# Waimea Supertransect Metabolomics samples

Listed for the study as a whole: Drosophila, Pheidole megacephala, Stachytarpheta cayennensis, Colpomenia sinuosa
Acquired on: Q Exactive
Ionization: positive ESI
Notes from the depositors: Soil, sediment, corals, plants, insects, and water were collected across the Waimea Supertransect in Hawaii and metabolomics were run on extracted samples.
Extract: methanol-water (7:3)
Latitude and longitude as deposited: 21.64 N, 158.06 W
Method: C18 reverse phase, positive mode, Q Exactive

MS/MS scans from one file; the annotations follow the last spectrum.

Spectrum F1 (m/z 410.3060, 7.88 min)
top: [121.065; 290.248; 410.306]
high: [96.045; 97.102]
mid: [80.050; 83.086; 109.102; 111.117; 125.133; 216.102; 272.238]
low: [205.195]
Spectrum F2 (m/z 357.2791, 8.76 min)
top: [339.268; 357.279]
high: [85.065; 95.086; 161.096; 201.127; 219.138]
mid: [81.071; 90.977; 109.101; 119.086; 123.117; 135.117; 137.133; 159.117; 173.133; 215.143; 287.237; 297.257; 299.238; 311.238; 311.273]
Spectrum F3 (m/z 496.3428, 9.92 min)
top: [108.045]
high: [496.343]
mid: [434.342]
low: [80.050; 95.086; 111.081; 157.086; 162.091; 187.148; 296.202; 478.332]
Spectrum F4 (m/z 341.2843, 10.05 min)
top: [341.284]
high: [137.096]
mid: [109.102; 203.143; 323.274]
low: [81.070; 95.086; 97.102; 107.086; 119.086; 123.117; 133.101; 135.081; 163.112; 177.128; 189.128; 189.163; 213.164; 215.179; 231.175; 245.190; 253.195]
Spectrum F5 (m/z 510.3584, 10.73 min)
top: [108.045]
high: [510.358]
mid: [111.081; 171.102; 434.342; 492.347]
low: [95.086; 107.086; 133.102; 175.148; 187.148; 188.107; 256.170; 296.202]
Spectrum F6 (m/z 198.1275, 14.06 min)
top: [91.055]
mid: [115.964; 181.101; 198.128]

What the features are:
F1 (410.3060): Composition C27H40NO2+; not identified further.
Assigned peaks: 80.050 C5H6N+; 83.086 C6H11+; 96.045 C5H6NO+; 97.102 C7H13+; 109.102 C8H13+; 111.117 C8H15+; 121.065 C8H9O+; 125.133 C9H17+; 216.102 C13H14NO2+ loss of C14H26; 272.238 C19H30N+ loss of C8H10O2; 290.248 C19H32NO+ loss of C8H8O; 410.306 precursor
F2 (357.2791): Composition C24H37O2+; not identified further.
Assigned peaks: 81.071 C6H9+; 85.065 C5H9O+; 95.086 C7H11+; 109.101 C8H13+; 119.086 C9H11+; 123.117 C9H15+; 135.117 C10H15+; 137.133 C10H17+; 159.117 C12H15+ loss of C12H22O2; 161.096 C11H13O+ loss of C13H24O; 173.133 C13H17+ loss of C11H20O2; 201.127 C14H17O+ loss of C10H20O; 215.143 C15H19O+ loss of C9H18O; 219.138 C14H19O2+ loss of C10H18; 287.237 C20H31O+ loss of C4H6O; 299.238 C21H31O+ loss of C3H6O; 311.238 C22H31O+ loss of C2H6O; 339.268 C24H35O+ loss of H2O; 357.279 precursor
F3 (496.3428): Tentative composition C31H46NO4+.
Assigned peaks: 108.045 C6H6NO+; 157.086 C8H13O3+; 296.202 C20H26NO+; 434.342 C30H44NO+ loss of CH2O3; 478.332 C31H44NO3+ loss of H2O; 496.343 precursor
Ranked candidates for C31H45NO4 [M+H]+: CCC(=CC=CC=CC=CC(CC)CCCCC(=O)c1ccc[nH]1)C1OC(C(C)C(=O)O)CCC1C (0.14); something else (0.86)
F4 (341.2843): Tentative composition C24H37O+.
Assigned peaks: 81.070 C6H9+; 95.086 C7H11+; 97.102 C7H13+; 107.086 C8H11+; 109.102 C8H13+; 119.086 C9H11+; 123.117 C9H15+; 133.101 C10H13+; 135.081 C9H11O+; 137.096 C9H13O+; 163.112 C11H15O+ loss of C13H22; 177.128 C12H17O+ loss of C12H20; 189.128 C13H17O+ loss of C11H20; 203.143 C14H19O+ loss of C10H18; 213.164 C16H21+ loss of C8H16O; 215.179 C16H23+ loss of C8H14O; 231.175 C16H23O+ loss of C8H14; 245.190 C17H25O+ loss of C7H12; 253.195 C19H25+ loss of C5H12O; 323.274 C24H35+ loss of H2O; 341.284 precursor
Ranked candidates for C24H36O [M+H]+: CC(=O)C1=CCC2(C)C3CCC4C(C)(C)CCCC4(C)C3=CCC12C (in silico) (0.06); CC1=CC2C3C(C)(C)C3(C)C(C)C(C)C2(C)C2C=C(C)C(=O)C2(C)C1 (0.05); CC1(C)CCCC2(C)C3CCC4(C)C5COCC5=CCC4C3=CCC12 (in silico) (0.03); something else (0.86)
F5 (510.3584): Tentative composition C32H48NO4+.
Assigned peaks: 95.086 C7H11+; 108.045 C6H6NO+; 111.081 C7H11O+; 171.102 C9H15O3+; 187.148 C14H19+; 434.342 C30H44NO+ loss of C2H4O3; 492.347 C32H46NO3+ loss of H2O; 510.358 precursor
F6 (198.1275): Composition C14H16N+; not identified further. Likely class: Benzene and substituted derivatives.
Assigned peaks: 91.055 C7H7+ loss of C7H9N; 181.101 C14H13+ loss of NH3; 198.128 precursor
